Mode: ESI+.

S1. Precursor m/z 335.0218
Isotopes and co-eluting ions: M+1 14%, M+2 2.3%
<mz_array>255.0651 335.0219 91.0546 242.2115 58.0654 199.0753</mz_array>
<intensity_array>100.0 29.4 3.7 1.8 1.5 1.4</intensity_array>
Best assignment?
Likely formula C15H10O7S ([M+H]+, ion C15H11O7S+). Class: Isoflavonoids. Eluted at 89 s. Collision energy 30.
Candidates for C15H10O7S [M+H]+, with the chance of each: [3-(4-hydroxyphenyl)-4-oxochromen-7-yl] hydrogen sulfate, O=c1c(-c2ccc(O)cc2)coc2cc(OS(=O)(=O)O)ccc12, p=0.19 | Daidzein 4'-sulfate, O=c1c(-c2ccc(OS(=O)(=O)O)cc2)coc2cc(O)ccc12, p=0.12 | something else, p=0.69
Peak assignments: 255.0651 C15H11O4+ | 335.0219 C15H11O7S+ precursor

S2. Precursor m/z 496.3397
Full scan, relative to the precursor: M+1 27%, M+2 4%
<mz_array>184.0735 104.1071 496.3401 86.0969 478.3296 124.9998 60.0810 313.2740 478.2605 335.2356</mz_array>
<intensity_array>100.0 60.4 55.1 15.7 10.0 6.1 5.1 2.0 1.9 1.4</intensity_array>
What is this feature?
lysophosphatidylcholine; LPC 16:0; C24H50NO7P; [M+H]+. Eluted at 93 s. Collision energy 30.
Peak assignments: 60.0810 C3H10N+ | 86.0969 C5H12N+ | 104.1071 C5H14NO+ | 124.9998 C2H6O4P+ | 184.0735 C5H15NO4P+ | 478.3296 C24H49NO6P+ | 496.3401 C24H51NO7P+ precursor

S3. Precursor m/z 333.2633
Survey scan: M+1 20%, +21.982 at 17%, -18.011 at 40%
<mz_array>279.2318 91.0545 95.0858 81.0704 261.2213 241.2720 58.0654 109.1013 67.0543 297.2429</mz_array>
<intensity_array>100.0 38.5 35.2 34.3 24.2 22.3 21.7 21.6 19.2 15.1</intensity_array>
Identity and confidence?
Likely formula C18H36O5 ([M+H]+, ion C18H37O5+). Class: Fatty Acyls. Eluted at 84 s. Collision energy 30.
Candidates for C18H36O5 [M+H]+, with the chance of each: CCCCCC(O)C(O)CC(O)CCCCCCCCC(=O)O (in silico), p=0.05 | 9,10,13-trihydroxystearic acid, CCCCCC(O)CCC(O)C(O)CCCCCCCC(=O)O, p=0.04 | 9,12,13-trihydroxyoctadecanoic acid, CCCCCC(O)C(O)CCC(O)CCCCCCCC(=O)O (in silico), p=0.03 | something else, p=0.88
Peak assignments: 67.0543 C5H7+ | 81.0704 C6H9+ | 91.0545 C7H7+ | 95.0858 C7H11+ | 109.1013 C8H13+ | 261.2213 C18H29O+ | 279.2318 C18H31O2+ | 297.2429 C18H33O3+

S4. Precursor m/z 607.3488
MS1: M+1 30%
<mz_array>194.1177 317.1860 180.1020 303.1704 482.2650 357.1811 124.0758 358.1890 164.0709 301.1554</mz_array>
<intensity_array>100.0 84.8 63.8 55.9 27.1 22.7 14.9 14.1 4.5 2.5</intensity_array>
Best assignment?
Likely formula C34H46N4O6 ([M+H]+, ion C34H47N4O6+). Class: Tetrapyrroles and derivatives. Eluted at 80 s. Collision energy 30.
Peak assignments: 124.0758 C7H10NO+ | 164.0709 C9H10NO2+ | 180.1020 C10H14NO2+ | 194.1177 C11H16NO2+ | 303.1704 C17H23N2O3+ | 317.1860 C18H25N2O3+ | 357.1811 C20H25N2O4+ | 358.1890 C20H26N2O4+• | 482.2650 C27H36N3O5+

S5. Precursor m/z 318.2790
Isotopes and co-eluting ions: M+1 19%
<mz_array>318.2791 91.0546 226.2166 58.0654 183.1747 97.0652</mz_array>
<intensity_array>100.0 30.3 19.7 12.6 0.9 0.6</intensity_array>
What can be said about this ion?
The ion is C21H36NO+. Class: Benzene and substituted derivatives. Eluted at 87 s. Collision energy 30.
Peak assignments: 58.0654 C3H8N+ | 91.0546 C7H7+ | 226.2166 C14H28NO+ | 318.2791 C21H36NO+ precursor

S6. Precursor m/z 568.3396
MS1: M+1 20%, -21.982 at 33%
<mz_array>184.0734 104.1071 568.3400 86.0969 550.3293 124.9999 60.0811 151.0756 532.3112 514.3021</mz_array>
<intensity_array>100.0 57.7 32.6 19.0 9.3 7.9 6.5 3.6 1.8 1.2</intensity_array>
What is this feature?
Lipid: LPC 22:6 (C30H50NO7P, [M+H]+). Eluted at 92 s. Collision energy 30.
Peak assignments: 60.0811 C3H10N+ | 86.0969 C5H12N+ | 104.1071 C5H14NO+ | 124.9999 C2H6O4P+ | 184.0734 C5H15NO4P+ | 550.3293 C30H49NO6P+ | 568.3400 C30H51NO7P+ precursor

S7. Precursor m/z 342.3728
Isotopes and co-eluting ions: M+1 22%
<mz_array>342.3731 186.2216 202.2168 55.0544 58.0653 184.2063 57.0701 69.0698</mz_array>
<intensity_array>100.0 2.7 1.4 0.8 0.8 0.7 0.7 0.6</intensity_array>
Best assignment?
The ion is C22H48NO+. Eluted at 86 s. Collision energy 30.
Peak assignments: 55.0544 C4H7+ | 57.0701 C4H9+ | 58.0653 C3H8N+ | 69.0698 C5H9+ | 184.2063 C12H26N+ | 186.2216 C12H28N+ | 202.2168 C12H28NO+ | 342.3731 C22H48NO+ precursor

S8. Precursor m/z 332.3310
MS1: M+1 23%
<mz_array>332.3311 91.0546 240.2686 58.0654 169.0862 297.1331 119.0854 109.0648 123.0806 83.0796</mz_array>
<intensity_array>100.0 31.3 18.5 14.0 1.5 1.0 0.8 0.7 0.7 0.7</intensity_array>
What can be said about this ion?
The ion is C23H42N+. Class: Benzene and substituted derivatives. Eluted at 83 s. Collision energy 30.
Peak assignments: 58.0654 C3H8N+ | 91.0546 C7H7+ | 240.2686 C16H34N+ | 332.3311 C23H42N+ precursor

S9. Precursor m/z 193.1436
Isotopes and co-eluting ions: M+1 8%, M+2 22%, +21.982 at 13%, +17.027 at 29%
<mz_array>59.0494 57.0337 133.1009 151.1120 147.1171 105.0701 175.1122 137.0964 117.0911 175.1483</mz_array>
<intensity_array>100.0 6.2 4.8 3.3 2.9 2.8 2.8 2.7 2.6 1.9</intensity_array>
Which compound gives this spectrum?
Likely formula C9H20O4 ([M+H]+, ion C9H21O4+). Class: Organooxygen compounds. Eluted at 91 s. Collision energy 30.
Candidates for C9H20O4 [M+H]+, with the chance of each: 2-[2-(2-hydroxypropoxy)propoxy]propan-1-ol, CC(O)COC(C)COC(C)CO, p=0.19 | 1-[2-(2-hydroxypropoxy)propoxy]propan-2-ol, CC(O)COCC(C)OCC(C)O, p=0.10 | 3-[3-(3-hydroxypropoxy)propoxy]propan-1-ol, OCCCOCCCOCCCO, p=0.07 | something else, p=0.64
Peak assignments: 57.0337 C3H5O+ | 59.0494 C3H7O+

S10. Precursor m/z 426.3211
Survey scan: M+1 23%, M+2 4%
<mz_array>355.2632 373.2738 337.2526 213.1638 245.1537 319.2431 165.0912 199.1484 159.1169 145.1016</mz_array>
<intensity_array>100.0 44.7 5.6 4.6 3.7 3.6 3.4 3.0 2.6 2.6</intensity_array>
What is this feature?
Neutral formula C24H40O5 ([M+NH4]+); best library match cholic acid, SMILES CC(CCC(=O)O)C1CCC2C3C(O)CC4CC(O)CCC4(C)C3CC(O)C12C. Class: Steroids and steroid derivatives. Eluted at 92 s. Collision energy 30.
Peak assignments: 145.1016 C11H13+ | 159.1169 C12H15+ | 199.1484 C15H19+ | 213.1638 C16H21+ | 337.2526 C24H33O+ | 355.2632 C24H35O2+ | 373.2738 C24H37O3+

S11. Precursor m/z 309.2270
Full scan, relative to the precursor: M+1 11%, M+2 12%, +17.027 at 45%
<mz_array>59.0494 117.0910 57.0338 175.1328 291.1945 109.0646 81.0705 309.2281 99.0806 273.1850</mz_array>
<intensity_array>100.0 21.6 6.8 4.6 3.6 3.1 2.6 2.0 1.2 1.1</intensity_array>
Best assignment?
The ion is C15H33O6+. Class: Organooxygen compounds. Eluted at 85 s. Collision energy 30.
Peak assignments: 57.0338 C3H5O+ | 59.0494 C3H7O+ | 117.0910 C6H13O2+ | 175.1328 C9H19O3+ | 309.2281 C15H33O6+ precursor

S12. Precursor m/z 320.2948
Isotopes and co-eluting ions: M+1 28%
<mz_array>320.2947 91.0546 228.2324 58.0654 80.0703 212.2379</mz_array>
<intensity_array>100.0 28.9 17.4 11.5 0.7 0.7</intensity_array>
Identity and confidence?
Likely formula C21H38NO ([M]+, ion C21H38NO+). Class: Benzene and substituted derivatives. Eluted at 90 s. Collision energy 30.
Candidates for C21H38NO [M]+, with the chance of each: benzyl-(12-hydroxydodecyl)-dimethylazanium, C[N+](C)(CCCCCCCCCCCCO)Cc1ccccc1, p=0.48 | benzyl-(2-hydroxydodecyl)-dimethylazanium, CCCCCCCCCCC(O)C[N+](C)(C)Cc1ccccc1, p=0.12 | benzyl-(11-hydroxydodecyl)-dimethylazanium, CC(O)CCCCCCCCCC[N+](C)(C)Cc1ccccc1, p=0.10 | something else, p=0.30
Peak assignments: 58.0654 C3H8N+ | 91.0546 C7H7+ | 228.2324 C14H30NO+ | 320.2947 C21H38NO+ precursor

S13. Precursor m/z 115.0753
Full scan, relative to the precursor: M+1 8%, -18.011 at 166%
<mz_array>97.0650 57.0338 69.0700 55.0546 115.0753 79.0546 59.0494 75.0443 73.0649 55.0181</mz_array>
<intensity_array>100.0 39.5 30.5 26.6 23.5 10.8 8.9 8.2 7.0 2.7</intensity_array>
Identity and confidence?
The ion is C6H11O2+. Eluted at 83 s. Collision energy 30.
Peak assignments: 55.0546 C4H7+ | 57.0338 C3H5O+ | 59.0494 C3H7O+ | 69.0700 C5H9+ | 73.0649 C4H9O+ | 75.0443 C3H7O2+ | 79.0546 C6H7+ | 97.0650 C6H9O+ | 115.0753 C6H11O2+ precursor

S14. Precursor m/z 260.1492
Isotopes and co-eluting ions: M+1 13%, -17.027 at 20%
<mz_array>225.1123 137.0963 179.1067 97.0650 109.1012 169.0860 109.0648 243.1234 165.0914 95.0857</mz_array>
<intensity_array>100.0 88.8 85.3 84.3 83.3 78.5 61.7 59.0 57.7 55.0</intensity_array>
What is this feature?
The ion is C12H22NO5+. Eluted at 81 s. Collision energy 30.
Peak assignments: 95.0857 C7H11+ | 97.0650 C6H9O+ | 109.0648 C7H9O+ | 109.1012 C8H13+ | 137.0963 C9H13O+ | 165.0914 C10H13O2+ | 169.0860 C9H13O3+ | 179.1067 C11H15O2+ | 225.1123 C12H17O4+ | 243.1234 C12H19O5+

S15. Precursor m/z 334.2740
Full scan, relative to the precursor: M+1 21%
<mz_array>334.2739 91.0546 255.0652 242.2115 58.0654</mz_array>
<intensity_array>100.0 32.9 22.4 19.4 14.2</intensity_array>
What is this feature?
Likely formula C21H36NO2 ([M]+, ion C21H36NO2+). Class: Benzene and substituted derivatives. Eluted at 90 s. Collision energy 30.
Candidates for C21H36NO2 [M]+, with the chance of each: C[N+](C)(CCCCCCCCCCCC(=O)O)Cc1ccccc1 (in silico), p=0.22 | something else, p=0.78
Peak assignments: 58.0654 C3H8N+ | 91.0546 C7H7+ | 242.2115 C14H28NO2+ | 334.2739 C21H36NO2+ precursor

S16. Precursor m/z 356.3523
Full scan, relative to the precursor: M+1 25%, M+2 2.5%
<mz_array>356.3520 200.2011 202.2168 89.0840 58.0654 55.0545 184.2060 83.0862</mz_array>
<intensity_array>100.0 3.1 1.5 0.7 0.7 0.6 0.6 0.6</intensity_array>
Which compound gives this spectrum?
Best ion formula, uncertain: C22H46NO2+. Eluted at 89 s. Collision energy 30.
Peak assignments: 55.0545 C4H7+ | 58.0654 C3H8N+ | 83.0862 C6H11+ | 184.2060 C12H26N+ | 200.2011 C12H26NO+ | 202.2168 C12H28NO+ | 356.3520 C22H46NO2+ precursor

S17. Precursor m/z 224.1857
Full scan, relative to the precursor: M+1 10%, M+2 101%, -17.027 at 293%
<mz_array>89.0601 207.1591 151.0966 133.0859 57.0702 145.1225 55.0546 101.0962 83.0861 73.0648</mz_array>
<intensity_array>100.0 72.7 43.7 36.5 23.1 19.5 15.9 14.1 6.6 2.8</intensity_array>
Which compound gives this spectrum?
C10H22O4, seen as [M+NH4]+; assigned to Triethylene glycol monobutyl ether, CCCCOCCOCCOCCO. Class: Organooxygen compounds. Eluted at 83 s. Collision energy 30.
Candidates for C10H22O4 [M+NH4]+, with the chance of each: Triethylene glycol monobutyl ether, CCCCOCCOCCOCCO, p=0.99 | something else, p=0.01
Peak assignments: 55.0546 C4H7+ | 57.0702 C4H9+ (*CCCC) | 83.0861 C6H11+ | 89.0601 C4H9O2+ (*CCOCCO) | 101.0962 C6H13O+ (*CCOCCCC) | 145.1225 C8H17O2+ (*CCOCCOCCCC) | 151.0966 C6H15O4+ (*OCCOCCOCCO) | 207.1591 C10H23O4+

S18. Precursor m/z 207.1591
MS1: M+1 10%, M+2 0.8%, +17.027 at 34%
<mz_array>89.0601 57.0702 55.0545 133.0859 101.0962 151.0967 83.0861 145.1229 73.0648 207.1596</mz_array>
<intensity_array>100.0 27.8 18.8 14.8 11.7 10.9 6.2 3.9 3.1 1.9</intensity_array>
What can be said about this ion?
The ion is C10H23O4+. Class: Organooxygen compounds. Eluted at 83 s. Collision energy 30.
Peak assignments: 55.0545 C4H7+ | 57.0702 C4H9+ | 83.0861 C6H11+ | 89.0601 C4H9O2+ | 101.0962 C6H13O+ | 133.0859 C6H13O3+ | 151.0967 C6H15O4+ | 207.1596 C10H23O4+ precursor

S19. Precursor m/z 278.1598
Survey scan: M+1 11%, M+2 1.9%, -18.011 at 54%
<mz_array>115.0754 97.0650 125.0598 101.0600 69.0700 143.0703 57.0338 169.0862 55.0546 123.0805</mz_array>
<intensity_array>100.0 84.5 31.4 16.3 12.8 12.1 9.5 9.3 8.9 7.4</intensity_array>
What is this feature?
The ion is C12H24NO6+. Eluted at 82 s. Collision energy 30.
Peak assignments: 55.0546 C4H7+ | 57.0338 C3H5O+ | 69.0700 C5H9+ | 97.0650 C6H9O+ | 101.0600 C5H9O2+ | 115.0754 C6H11O2+ | 123.0805 C8H11O+ | 125.0598 C7H9O2+ | 143.0703 C7H11O3+ | 169.0862 C9H13O3+

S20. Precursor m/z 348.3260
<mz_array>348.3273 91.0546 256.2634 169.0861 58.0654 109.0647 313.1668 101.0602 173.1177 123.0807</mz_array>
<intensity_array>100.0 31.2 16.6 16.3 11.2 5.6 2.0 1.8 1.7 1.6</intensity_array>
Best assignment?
Likely formula C23H42NO ([M]+, ion C23H42NO+). Class: Benzene and substituted derivatives. Eluted at 88 s. Collision energy 30.
Candidates for C23H42NO [M]+, with the chance of each: C[N+](C)(CCCCCCCCCCCCCCO)Cc1ccccc1 (in silico), p=0.18 | something else, p=0.82
Peak assignments: 58.0654 C3H8N+ | 91.0546 C7H7+ | 109.0647 C7H9O+ | 123.0807 C8H11O+ | 256.2634 C16H34NO+ | 348.3273 C23H42NO+ precursor

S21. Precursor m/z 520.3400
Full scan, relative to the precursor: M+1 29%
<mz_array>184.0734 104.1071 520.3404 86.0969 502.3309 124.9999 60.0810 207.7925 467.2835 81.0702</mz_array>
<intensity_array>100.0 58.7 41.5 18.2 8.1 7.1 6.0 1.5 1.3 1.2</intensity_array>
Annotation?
Lipid: LPC 18:2 (C26H50NO7P, [M+H]+). Eluted at 93 s. Collision energy 30.
Peak assignments: 60.0810 C3H10N+ | 86.0969 C5H12N+ | 104.1071 C5H14NO+ | 124.9999 C2H6O4P+ | 184.0734 C5H15NO4P+ | 502.3309 C26H49NO6P+ | 520.3404 C26H51NO7P+ precursor

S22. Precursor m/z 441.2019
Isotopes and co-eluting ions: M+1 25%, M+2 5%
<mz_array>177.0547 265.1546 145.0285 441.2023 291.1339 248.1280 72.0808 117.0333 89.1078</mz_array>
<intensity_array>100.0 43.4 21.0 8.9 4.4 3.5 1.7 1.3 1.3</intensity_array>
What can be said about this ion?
Tentative: Diferuloyl putrescine (C24H28N2O6, [M+H]+), COc1cc(C=CC(=O)NCCCCNC(=O)C=Cc2ccc(O)c(OC)c2)ccc1O, or a close isomer. Compound class: Phenols. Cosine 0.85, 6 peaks. Eluted at 86 s. Collision energy 30.
Peak assignments: 117.0333 C8H5O+ | 145.0285 C9H5O2+ | 177.0547 C10H9O3+ | 248.1280 C14H18NO3+ | 265.1546 C14H21N2O3+ | 291.1339 C15H19N2O4+ | 441.2023 C24H29N2O6+ precursor

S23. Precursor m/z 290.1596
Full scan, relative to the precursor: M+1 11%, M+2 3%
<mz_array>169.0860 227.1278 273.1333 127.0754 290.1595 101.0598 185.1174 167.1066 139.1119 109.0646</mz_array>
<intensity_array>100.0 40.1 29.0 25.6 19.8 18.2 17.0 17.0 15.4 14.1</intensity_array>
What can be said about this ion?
The ion is C13H24NO6+. Eluted at 86 s. Collision energy 30.
Peak assignments: 101.0598 C5H9O2+ | 109.0646 C7H9O+ | 127.0754 C7H11O2+ | 139.1119 C9H15O+ | 167.1066 C10H15O2+ | 169.0860 C9H13O3+ | 185.1174 C10H17O3+ | 227.1278 C12H19O4+ | 273.1333 C13H21O6+ | 290.1595 C13H24NO6+ precursor

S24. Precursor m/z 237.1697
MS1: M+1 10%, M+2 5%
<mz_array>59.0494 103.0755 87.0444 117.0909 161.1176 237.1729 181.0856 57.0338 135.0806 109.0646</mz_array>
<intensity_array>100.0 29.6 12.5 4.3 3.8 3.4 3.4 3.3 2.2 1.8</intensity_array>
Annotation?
Likely formula C11H24O5 ([M+H]+, ion C11H25O5+). Class: Organooxygen compounds. Eluted at 90 s. Collision energy 30.
Peak assignments: 59.0494 C3H7O+ | 87.0444 C4H7O2+ | 103.0755 C5H11O2+ | 117.0909 C6H13O2+

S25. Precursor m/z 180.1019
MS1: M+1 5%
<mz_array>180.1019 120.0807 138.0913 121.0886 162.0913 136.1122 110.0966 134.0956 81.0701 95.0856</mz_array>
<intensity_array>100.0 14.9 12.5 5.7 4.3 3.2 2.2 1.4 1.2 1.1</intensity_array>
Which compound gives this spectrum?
The ion is C10H14NO2+. Eluted at 83 s. Collision energy 30.
Peak assignments: 81.0701 C6H9+ | 95.0856 C7H11+ | 110.0966 C7H12N+ | 120.0807 C8H10N+ | 121.0886 C8H11N+• | 134.0956 C9H12N+ | 136.1122 C9H14N+ | 138.0913 C8H12NO+ | 162.0913 C10H12NO+ | 180.1019 C10H14NO2+ precursor

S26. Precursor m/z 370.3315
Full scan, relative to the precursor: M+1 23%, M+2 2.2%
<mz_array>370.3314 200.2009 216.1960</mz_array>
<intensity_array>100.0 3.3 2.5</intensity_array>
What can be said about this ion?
The ion is C22H44NO3+. Eluted at 89 s. Collision energy 30.
Peak assignments: 200.2009 C12H26NO+ | 216.1960 C12H26NO2+ | 370.3314 C22H44NO3+ precursor

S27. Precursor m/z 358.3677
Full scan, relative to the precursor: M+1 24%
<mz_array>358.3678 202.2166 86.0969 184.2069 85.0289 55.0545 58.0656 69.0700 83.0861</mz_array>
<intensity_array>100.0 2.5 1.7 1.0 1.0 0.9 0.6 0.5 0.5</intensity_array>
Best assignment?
The ion is C22H48NO2+. Eluted at 92 s. Collision energy 30.
Peak assignments: 55.0545 C4H7+ | 58.0656 C3H8N+ | 69.0700 C5H9+ | 83.0861 C6H11+ | 86.0969 C5H12N+ | 184.2069 C12H26N+ | 202.2166 C12H28NO+ | 358.3678 C22H48NO2+ precursor

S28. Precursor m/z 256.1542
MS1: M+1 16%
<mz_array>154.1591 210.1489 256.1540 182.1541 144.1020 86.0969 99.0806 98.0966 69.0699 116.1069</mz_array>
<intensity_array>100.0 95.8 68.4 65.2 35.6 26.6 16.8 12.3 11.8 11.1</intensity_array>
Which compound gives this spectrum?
Best ion formula, uncertain: C13H22NO4+. Class: Carboxylic acids and derivatives. Eluted at 87 s. Collision energy 30.
Peak assignments: 69.0699 C5H9+ | 86.0969 C5H12N+ | 98.0966 C6H12N+ | 99.0806 C6H11O+ | 116.1069 C6H14NO+ | 144.1020 C7H14NO2+ | 154.1591 C10H20N+ | 182.1541 C11H20NO+ | 210.1489 C12H20NO2+ | 256.1540 C13H22NO4+ precursor

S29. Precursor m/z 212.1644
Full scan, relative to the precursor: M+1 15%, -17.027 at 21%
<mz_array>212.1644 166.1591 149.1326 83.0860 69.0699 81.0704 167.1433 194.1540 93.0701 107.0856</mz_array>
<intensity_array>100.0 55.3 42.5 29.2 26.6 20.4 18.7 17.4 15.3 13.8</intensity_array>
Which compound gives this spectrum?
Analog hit: Dodecanedioic acid | O=C(O)CCCCCCCCCCC(=O)O | [M+H-H2O]+ | delta -0.9840 | +HN -O. That gives C12H22NO2+. The scaffold is a hypothesis. Eluted at 84 s. Collision energy 30.
Peak assignments: 69.0699 C5H9+ | 81.0704 C6H9+ | 83.0860 C6H11+ | 93.0701 C7H9+ | 107.0856 C8H11+ | 149.1326 C11H17+ | 166.1591 C11H20N+ | 167.1433 C11H19O+ | 212.1644 C12H22NO2+ precursor

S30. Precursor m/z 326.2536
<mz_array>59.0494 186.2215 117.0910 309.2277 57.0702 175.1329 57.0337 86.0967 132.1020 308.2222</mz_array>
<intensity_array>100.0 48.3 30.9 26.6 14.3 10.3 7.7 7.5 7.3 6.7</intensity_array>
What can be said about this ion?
The ion is C15H36NO6+. Class: Organooxygen compounds. Eluted at 85 s. Collision energy 30.
Peak assignments: 57.0337 C3H5O+ | 57.0702 C4H9+ | 59.0494 C3H7O+ | 117.0910 C6H13O2+ | 175.1329 C9H19O3+ | 186.2215 C12H28N+ | 309.2277 C15H33O6+

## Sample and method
Mass spectrometer: Thermo Q Exactive HF hybrid Orbitrap
Study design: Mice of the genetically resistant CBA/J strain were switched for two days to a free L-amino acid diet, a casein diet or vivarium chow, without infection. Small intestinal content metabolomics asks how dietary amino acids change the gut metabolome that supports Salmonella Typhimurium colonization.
Run type: pooled QC
This injection: chromatography: HILIC; XBridge BEH Amide (100 x 2.1mm,2.5um); material: Feces
Title: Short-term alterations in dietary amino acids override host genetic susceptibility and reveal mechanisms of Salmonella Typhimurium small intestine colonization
